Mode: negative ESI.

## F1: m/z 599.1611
299.077 : 13 C13H15O8-; 137.024 : 100 C7H5O3-; 93.034 : 41 C6H5O-.
-> Composition C26H31O16-; not identified further.
Chance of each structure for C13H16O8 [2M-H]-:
Benzoic acid + 1O, O-Hex, O=C(O)c1ccccc1OC1OC(CO)C(O)C(O)C1O, p=0.24
none of these, p=0.76

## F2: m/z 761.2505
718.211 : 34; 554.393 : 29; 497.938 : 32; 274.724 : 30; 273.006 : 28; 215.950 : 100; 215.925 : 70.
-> Unknown.

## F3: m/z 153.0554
153.055 : 94 C8H9O3- (precursor); 138.032 : 100 C7H6O3-•; 137.024 : 23 C7H5O3- (CH4 lost); 135.045 : 17 C8H7O2- (H2O lost); 125.060 : 5 C7H9O2- (CO lost); 124.016 : 62 C6H4O3-•; 111.045 : 5 C6H7O2- (C2H2O lost); 109.029 : 13 C6H5O2- (C2H4O lost); 107.050 : 16 C7H7O- (CH2O2 lost); 97.066 : 6 C6H9O- (C2O2 lost).
-> Composition C8H9O3-; not identified further.

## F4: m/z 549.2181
549.218 : 100 C24H37O14- (precursor); 221.066 : 5 C8H13O7-; 161.045 : 6 C6H9O5-; 113.024 : 8 C5H5O3-; 101.024 : 15 C4H5O3-; 89.024 : 16 C3H5O3-; 85.030 : 6 C4H5O2-; 73.029 : 7 C3H5O2-; 71.014 : 23 C3H3O2-; 59.014 : 50 C2H3O2-.
-> Ion C24H37O14-, likely [M-H]- of C24H38O14; structure open. Class: Fatty Acyls.
Chance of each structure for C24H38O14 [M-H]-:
O=C(O)CC1CCC(=O)C1CC=CCCOC1OC(CO)C(O)C(O)C1OC1OC(CO)C(O)C(O)C1O (in silico), p=0.10
CC=CC(CC1C(=O)CCC1CC(=O)O)OC1OC(CO)C(OC2OC(CO)C(O)C(O)C2O)C(O)C1O, p=0.05
none of these, p=0.85

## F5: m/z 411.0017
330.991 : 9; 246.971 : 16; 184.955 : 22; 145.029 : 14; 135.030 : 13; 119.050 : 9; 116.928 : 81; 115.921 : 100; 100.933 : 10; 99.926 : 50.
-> No annotation.

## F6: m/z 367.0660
193.014 : 100 C9H5O5- (C7H10O5 lost); 190.999 : 21; 149.024 : 70 C8H5O3-; 147.009 : 18; 134.037 : 29 C8H6O2-•; 129.019 : 29 C5H5O4-; 116.928 : 38; 105.034 : 17 C7H5O-; 85.029 : 80 C4H5O2-; 83.014 : 19 C4H3O2-.
-> Ion formula probably C16H15O10-.

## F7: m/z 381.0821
191.056 : 100 C7H11O6- (C10H6O4 lost); 189.019 : 15; 173.045 : 4 C7H9O5-; 163.040 : 17 C9H7O3-; 161.024 : 10 C9H5O3-; 93.035 : 6 C6H5O-; 85.030 : 13 C4H5O2-; 71.014 : 4 C3H3O2-; 59.014 : 9 C2H3O2-.
-> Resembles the [M-H]- spectrum of Chlorogenic Acid (O=C(C=Cc1ccc(O)c(O)c1)OC1CC(O)(C(=O)O)CC(O)C1O, m/z 353.0878); the precursor differs by +CO. Formula C17H18O10, [M-H]-. The scaffold is a hypothesis.

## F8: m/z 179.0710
179.071 : 45 C10H11O3- (precursor); 135.045 : 87 C8H7O2- (C2H4O lost); 134.037 : 5; 123.045 : 100 C7H7O2- (C3H4O lost); 111.081 : 5; 91.022 : 5; 81.034 : 24 C5H5O- (C5H6O2 lost); 79.055 : 12 C6H7- (C4H4O3 lost).
-> Composition C10H11O3-; not identified further.
